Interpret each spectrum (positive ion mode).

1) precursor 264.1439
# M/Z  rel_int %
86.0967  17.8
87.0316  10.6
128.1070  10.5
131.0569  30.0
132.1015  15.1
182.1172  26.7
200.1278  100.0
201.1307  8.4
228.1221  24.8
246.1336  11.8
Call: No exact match. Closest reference: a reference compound, CC(C)(C)C(N)C(=O)OCC(=O)C(O)C(O)C(O)CO ([M+H]+ 294.1547), shifted by -30.0106 (-CH2O). That gives C11H21NO6 ([M+H]+). Treat the relationship as a lead only. Observed at 0.4 min.

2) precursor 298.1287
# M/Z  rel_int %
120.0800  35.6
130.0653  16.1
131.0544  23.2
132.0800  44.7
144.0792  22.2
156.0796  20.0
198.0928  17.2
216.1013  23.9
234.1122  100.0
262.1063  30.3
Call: Main product ions: 234.1122 C13H16NO3+, 132.0800 C9H10N+. Likely formula C14H19NO6 ([M+H]+, ion C14H20NO6+). Likely class: Carboxylic acids and derivatives. (p = 0.99). Observed at 0.6 min.
Candidates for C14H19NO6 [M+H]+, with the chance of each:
O=C(O)C(Cc1ccccc1)NCC1(O)OCC(O)C1O: 0.28
O=CC(NC(Cc1ccccc1)C(=O)O)C(O)C(O)CO (in silico): 0.05
O=C(O)C(Cc1ccccc1)N=CC(O)C(O)C(O)CO (in silico): 0.03
other: 0.64

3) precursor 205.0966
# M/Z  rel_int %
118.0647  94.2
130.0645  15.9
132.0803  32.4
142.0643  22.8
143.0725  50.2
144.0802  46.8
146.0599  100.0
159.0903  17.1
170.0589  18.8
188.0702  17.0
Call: Fragment formulas: 146.0599 C9H8NO+, 144.0802 C10H10N+, 132.0803 C9H10N+, 118.0647 C8H8N+. C11H12N2O2, seen as [M+H]+. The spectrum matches Tryptophan, NC(Cc1c[nH]c2ccccc12)C(=O)O (MSI level 2). Class: Indoles and derivatives. Observed at 0.9 min.

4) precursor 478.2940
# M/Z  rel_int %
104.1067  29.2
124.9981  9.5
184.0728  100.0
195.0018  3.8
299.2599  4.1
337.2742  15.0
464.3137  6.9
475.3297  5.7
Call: Ion formula C23H45NO7P+; adduct and structure open. Likely class: Glycerophospholipids. (p = 1.00). Observed at 6.7 min.

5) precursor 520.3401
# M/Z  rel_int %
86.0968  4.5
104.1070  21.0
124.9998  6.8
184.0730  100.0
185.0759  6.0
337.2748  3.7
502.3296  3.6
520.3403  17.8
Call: Main product ions: 124.9998 C2H6O4P+, 104.1070 C5H14NO+, 86.0968 C5H12N+. Level 3: LPC 18:2 | C26H50NO7P | [M+H]+. Observed at 6.8 min.

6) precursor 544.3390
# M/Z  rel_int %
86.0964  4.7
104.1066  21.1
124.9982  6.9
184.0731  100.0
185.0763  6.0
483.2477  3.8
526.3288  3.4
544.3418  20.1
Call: Fragment formulas: 104.1066 C5H14NO+, 86.0964 C5H12N+. Level 3: LPC 20:4 | C28H50NO7P | [M+H]+. The chain is known only by its carbons and double bonds. Observed at 6.9 min.

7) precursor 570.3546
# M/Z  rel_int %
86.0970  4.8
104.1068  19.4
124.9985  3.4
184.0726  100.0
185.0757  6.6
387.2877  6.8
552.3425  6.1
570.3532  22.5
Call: Fragments: 387.2877 C25H39O3+, 104.1068 C5H14NO+. Fragments are those of a lysophosphatidylcholine. Mass fits LPC 22:5, C30H52NO7P, as [M+H]+. Observed at 7.0 min.

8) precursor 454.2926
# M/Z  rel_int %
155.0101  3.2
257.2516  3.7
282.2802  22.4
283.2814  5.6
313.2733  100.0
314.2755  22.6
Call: LPE 16:0, C21H44NO7P, [M+H]+; lysophosphatidylethanolamine by its class-specific fragments. The spectrum gives chain length, not branching or attachment site. Observed at 7.0 min.

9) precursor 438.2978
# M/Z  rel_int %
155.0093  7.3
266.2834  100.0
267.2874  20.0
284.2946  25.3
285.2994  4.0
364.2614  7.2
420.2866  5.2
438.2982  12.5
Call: The precursor loses H2O (water) to 420.2866, C3H6O2 (methyl acetate or propionic acid) to 364.2614. C21H44NO6P, [M+H]+: LPE O-16:1 or an isomer (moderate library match). Double-bond position and branching are not determined. Compound class: ether lysophosphatidylethanolamine. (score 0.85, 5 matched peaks). Observed at 7.1 min.

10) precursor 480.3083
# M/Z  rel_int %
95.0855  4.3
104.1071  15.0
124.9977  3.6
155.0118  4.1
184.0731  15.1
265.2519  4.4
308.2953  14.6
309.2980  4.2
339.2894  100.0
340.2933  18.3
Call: Fragments: 339.2894 C21H39O3+, 104.1071 C5H14NO+. Ion formula C23H47NO7P+; adduct and structure open. Likely class: Glycerophospholipids. (p = 1.00). Observed at 7.2 min.

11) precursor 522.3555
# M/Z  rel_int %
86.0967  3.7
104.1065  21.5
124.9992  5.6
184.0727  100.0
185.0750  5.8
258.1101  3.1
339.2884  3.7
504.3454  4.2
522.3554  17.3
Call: Peaks explained: 504.3454 C26H51NO6P+, 124.9992 C2H6O4P+, 104.1065 C5H14NO+. Fragments are those of a lysophosphatidylcholine. Mass fits LPC 18:1, C26H52NO7P, as [M+H]+. Observed at 7.2 min.

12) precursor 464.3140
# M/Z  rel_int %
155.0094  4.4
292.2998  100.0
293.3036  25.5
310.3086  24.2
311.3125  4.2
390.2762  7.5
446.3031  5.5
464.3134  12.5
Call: Assigned ions: 390.2762 C20H41NO4P+, 310.3086 C20H40NO+, 292.2998 C20H38N+. Likely formula C23H46NO6P ([M+H]+, ion C23H47NO6P+). Likely class: Glycerophospholipids. (p = 0.99). Observed at 7.3 min.
Candidates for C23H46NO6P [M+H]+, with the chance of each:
CCCCCC=CCC=CCCCCCCCCNCCOP(=O)(O)OCC(O)CO (in silico): 0.14
other: 0.86

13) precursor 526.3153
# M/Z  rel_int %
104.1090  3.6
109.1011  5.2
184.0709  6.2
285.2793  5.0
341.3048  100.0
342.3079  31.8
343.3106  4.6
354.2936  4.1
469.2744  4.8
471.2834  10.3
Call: Assigned ions: 341.3048 C21H41O3+, 285.2793 C18H37O2+, 109.1011 C8H13+. Ion formula C24H49NO9P+; adduct and structure open. Likely class: Glycerophospholipids. (p = 1.00). Observed at 7.4 min.

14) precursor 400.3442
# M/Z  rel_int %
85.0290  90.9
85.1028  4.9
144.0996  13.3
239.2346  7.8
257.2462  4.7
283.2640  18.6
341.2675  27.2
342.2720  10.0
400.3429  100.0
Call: Fragment formulas: 341.2675 C20H37O4+, 283.2640 C18H35O2+, 85.0290 C4H5O2+. Ion formula C23H46NO4+; adduct and structure open. (p = 1.00). Observed at 7.4 min.

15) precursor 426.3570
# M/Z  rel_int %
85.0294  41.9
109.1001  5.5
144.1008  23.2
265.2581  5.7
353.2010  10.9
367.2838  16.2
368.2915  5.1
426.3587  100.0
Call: Main product ions: 367.2838 C22H39O4+, 144.1008 C7H14NO2+, 109.1001 C8H13+. [M+H]+ of CAR 18:1, C25H47NO4 (rule-based lipid annotation). Double-bond position and branching are not determined. Observed at 7.5 min.

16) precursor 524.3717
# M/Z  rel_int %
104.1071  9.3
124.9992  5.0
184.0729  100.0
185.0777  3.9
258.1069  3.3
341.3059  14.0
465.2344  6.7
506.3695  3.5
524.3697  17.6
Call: Fragments: 341.3059 C21H41O3+, 124.9992 C2H6O4P+, 104.1071 C5H14NO+. LPC 18:0, C26H54NO7P, [M+H]+; lysophosphatidylcholine by its class-specific fragments. Branching and the place of the chain on the backbone are not determined. Observed at 7.6 min.

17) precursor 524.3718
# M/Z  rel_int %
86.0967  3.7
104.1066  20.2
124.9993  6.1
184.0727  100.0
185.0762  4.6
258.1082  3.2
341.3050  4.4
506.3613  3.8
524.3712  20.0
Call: Fragment formulas: 341.3050 C21H41O3+, 124.9993 C2H6O4P+, 104.1066 C5H14NO+. LPC 18:0, C26H54NO7P, [M+H]+; lysophosphatidylcholine by its class-specific fragments. Observed at 7.7 min.

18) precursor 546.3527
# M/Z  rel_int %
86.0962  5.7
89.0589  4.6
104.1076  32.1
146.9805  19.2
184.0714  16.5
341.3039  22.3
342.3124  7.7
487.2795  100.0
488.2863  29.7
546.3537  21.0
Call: Losses: C3H9N (trimethylamine) to 487.2795. Marker ions: 104.1076 choline. Lipid LPC 18:0 (C26H54NO7P, [M+Na]+), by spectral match. Compound class: lysophosphatidylcholine. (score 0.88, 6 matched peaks). Observed at 7.7 min.

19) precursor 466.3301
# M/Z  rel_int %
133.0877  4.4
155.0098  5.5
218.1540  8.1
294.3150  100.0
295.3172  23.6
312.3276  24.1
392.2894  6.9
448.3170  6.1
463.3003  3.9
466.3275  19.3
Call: Fragment formulas: 448.3170 C23H47NO5P+, 392.2894 C20H43NO4P+, 294.3150 C20H40N+, 218.1540 C14H20NO+. Likely formula C23H48NO6P ([M+H]+, ion C23H49NO6P+). Likely class: Glycerophospholipids. (p = 0.98). Observed at 7.8 min.
Candidates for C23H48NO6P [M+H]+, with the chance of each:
CCCCCCCCC=CCCCCCCCCNCCOP(=O)(O)OCC(O)CO (in silico): 0.09
other: 0.91

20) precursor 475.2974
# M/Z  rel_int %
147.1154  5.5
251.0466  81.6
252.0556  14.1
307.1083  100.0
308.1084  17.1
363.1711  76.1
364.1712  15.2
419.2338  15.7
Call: Fragments: 307.1083 C16H20O4P+, 251.0466 C12H12O4P+. Likely formula C28H43O4P ([M+H]+, ion C28H44O4P+). Likely class: Organic phosphoric acids and derivatives. (p = 0.90). Observed at 8.3 min.
Candidates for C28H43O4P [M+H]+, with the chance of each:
bis(2,4-ditert-butylphenyl) hydrogen phosphate, CC(C)(C)c1ccc(OP(=O)(O)Oc2ccc(C(C)(C)C)cc2C(C)(C)C)c(C(C)(C)C)c1: 0.30
bis(2,6-ditert-butylphenyl) hydrogen phosphate, CC(C)(C)c1cccc(C(C)(C)C)c1OP(=O)(O)Oc1c(C(C)(C)C)cccc1C(C)(C)C: 0.07
CC(C)(C)CC(C)(C)c1ccc(OP(=O)(O)Oc2ccc(C(C)(C)CC(C)(C)C)cc2)cc1: 0.04
bis(3,5-ditert-butylphenyl) hydrogen phosphate, CC(C)(C)c1cc(OP(=O)(O)Oc2cc(C(C)(C)C)cc(C(C)(C)C)c2)cc(C(C)(C)C)c1: 0.03
other: 0.56

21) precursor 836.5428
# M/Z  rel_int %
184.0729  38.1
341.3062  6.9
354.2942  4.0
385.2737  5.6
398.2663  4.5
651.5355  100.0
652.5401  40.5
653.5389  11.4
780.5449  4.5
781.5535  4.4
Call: PS 40:6, C46H78NO10P, [M+H]+; phosphatidylserine by its class-specific fragments. Observed at 8.8 min.

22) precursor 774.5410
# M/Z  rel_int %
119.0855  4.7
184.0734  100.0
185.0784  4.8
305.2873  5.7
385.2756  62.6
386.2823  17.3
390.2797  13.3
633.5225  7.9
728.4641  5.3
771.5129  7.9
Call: Ion formula C45H77NO7P+; adduct and structure open. Likely class: Glycerophospholipids. (p = 1.00). Observed at 8.8 min.

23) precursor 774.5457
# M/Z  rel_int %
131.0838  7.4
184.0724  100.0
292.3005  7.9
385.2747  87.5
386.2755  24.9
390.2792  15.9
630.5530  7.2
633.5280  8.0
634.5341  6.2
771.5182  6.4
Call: Peaks explained: 390.2792 C27H36NO+, 292.3005 C20H38N+. Ion formula C45H77NO7P+; adduct and structure open. Likely class: Glycerophospholipids. (p = 1.00). Observed at 8.9 min.

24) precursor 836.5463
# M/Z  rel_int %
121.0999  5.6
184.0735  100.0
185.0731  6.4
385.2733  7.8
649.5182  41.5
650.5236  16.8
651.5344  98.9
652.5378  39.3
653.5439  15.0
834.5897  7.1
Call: Fragments are those of a phosphatidylserine. Mass fits PS 40:6, C46H78NO10P, as [M+H]+. Observed at 9.3 min.

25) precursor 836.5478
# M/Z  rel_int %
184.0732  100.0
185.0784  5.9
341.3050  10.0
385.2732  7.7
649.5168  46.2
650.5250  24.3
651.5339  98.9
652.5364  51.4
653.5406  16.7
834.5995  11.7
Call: Assigned ions: 650.5250 C39H73NO4P+, 385.2732 C25H37O3+, 341.3050 C21H41O3+. Likely formula C46H78NO10P ([M+H]+, ion C46H79NO10P+). Likely class: Glycerophospholipids. (p = 0.94). Observed at 9.3 min.

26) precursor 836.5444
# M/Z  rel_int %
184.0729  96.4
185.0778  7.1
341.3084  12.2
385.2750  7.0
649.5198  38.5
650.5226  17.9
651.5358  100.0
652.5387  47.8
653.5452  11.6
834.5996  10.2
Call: Likely formula C46H78NO10P ([M+H]+, ion C46H79NO10P+). Likely class: Glycerophospholipids. (p = 0.95). Observed at 9.4 min.

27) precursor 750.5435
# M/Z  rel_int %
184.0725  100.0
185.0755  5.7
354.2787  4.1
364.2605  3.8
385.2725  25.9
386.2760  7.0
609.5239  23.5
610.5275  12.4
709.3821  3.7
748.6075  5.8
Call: Peaks explained: 610.5275 C37H73NO3P+, 609.5239 C41H69O3+, 354.2787 C24H36NO+. Ion formula C43H77NO7P+; adduct and structure open. Likely class: Glycerophospholipids. (p = 0.97). Observed at 9.4 min.

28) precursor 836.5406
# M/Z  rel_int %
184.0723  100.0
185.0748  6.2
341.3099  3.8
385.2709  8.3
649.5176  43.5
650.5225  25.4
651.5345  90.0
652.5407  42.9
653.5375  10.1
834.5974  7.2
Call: PS 40:6, C46H78NO10P, [M+H]+; phosphatidylserine by its class-specific fragments. Observed at 9.4 min.

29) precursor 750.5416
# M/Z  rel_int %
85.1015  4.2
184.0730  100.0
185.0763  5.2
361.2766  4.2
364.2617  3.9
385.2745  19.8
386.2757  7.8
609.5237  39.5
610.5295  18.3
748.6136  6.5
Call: Fragment formulas: 385.2745 C25H37O3+, 85.1015 C6H13+. Ion formula C43H77NO7P+; adduct and structure open. Likely class: Glycerophospholipids. (p = 0.97). Observed at 9.4 min.

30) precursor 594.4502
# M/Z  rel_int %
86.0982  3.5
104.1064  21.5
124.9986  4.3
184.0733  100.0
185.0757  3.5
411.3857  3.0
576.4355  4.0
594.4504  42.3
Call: LPC 23:0, C31H64NO7P, [M+H]+; lysophosphatidylcholine by its class-specific fragments. Observed at 9.4 min.

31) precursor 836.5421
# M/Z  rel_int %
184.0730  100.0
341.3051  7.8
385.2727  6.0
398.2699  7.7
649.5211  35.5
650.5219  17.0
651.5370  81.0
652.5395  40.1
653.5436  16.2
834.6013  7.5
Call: Main product ions: 398.2699 C25H36NO3+, 385.2727 C25H37O3+, 341.3051 C21H41O3+. phosphatidylserine; PS 40:6; C46H78NO10P; [M+H]+. Observed at 9.5 min.

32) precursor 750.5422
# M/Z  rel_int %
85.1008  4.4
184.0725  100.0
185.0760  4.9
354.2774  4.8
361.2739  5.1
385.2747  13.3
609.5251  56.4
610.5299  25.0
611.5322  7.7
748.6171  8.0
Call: Fragments: 609.5251 C41H69O3+, 361.2739 C23H37O3+, 85.1008 C6H13+. Ion formula C43H77NO7P+; adduct and structure open. Likely class: Glycerophospholipids. (p = 0.97). Observed at 9.5 min.

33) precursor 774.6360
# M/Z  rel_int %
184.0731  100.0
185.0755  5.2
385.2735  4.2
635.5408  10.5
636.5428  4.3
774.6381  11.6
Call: Lipid: PC O-36:1 (C44H88NO7P, [M+H]+). Observed at 9.6 min.

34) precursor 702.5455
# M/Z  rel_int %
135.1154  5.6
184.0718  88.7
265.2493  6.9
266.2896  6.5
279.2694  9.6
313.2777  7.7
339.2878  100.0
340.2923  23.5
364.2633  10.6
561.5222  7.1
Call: Main product ions: 364.2633 C25H34NO+, 339.2878 C21H39O3+. Ion formula C39H77NO7P+; adduct and structure open. Likely class: Glycerophospholipids. (p = 1.00). Observed at 9.8 min.

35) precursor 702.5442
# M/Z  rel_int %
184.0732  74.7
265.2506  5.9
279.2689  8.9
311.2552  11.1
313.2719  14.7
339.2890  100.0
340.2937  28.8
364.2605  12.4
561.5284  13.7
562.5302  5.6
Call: Fragment formulas: 339.2890 C21H39O3+, 313.2719 C19H37O3+. Ion formula C39H77NO7P+; adduct and structure open. Likely class: Glycerophospholipids. (p = 1.00). Observed at 9.9 min.

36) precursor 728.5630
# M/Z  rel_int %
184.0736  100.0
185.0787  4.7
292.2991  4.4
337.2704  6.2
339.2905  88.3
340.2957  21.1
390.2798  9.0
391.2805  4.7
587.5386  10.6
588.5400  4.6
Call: Peaks explained: 587.5386 C39H71O3+, 390.2798 C27H36NO+, 292.2991 C20H38N+. Level 4: C41H79NO7P+. Observed at 9.9 min.

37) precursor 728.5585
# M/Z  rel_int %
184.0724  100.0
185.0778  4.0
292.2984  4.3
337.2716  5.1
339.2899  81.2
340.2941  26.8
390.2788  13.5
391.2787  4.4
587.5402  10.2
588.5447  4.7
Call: Fragments: 587.5402 C39H71O3+, 390.2788 C27H36NO+, 339.2899 C21H39O3+, 337.2716 C21H37O3+, 292.2984 C20H38N+. Ion formula C41H79NO7P+; adduct and structure open. Likely class: Glycerophospholipids. (p = 0.98). Observed at 9.9 min.

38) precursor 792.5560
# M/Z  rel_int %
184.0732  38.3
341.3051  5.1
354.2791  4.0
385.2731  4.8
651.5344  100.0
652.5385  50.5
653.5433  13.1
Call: Main product ions: 385.2731 C25H37O3+, 341.3051 C21H41O3+. Ion formula C45H79NO8P+; adduct and structure open. Likely class: Glycerophospholipids. (p = 1.00). Observed at 10.0 min.

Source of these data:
Source given for the study: food metagenome
MS platform: maXis
Study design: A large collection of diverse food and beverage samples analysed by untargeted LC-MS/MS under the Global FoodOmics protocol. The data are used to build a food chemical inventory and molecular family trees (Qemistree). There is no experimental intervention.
This injection: material: adult mouse; feet; method: dilution 5x
Study: GFOP - subsets - Qemistree
Keywords: food, global foodomics
Repository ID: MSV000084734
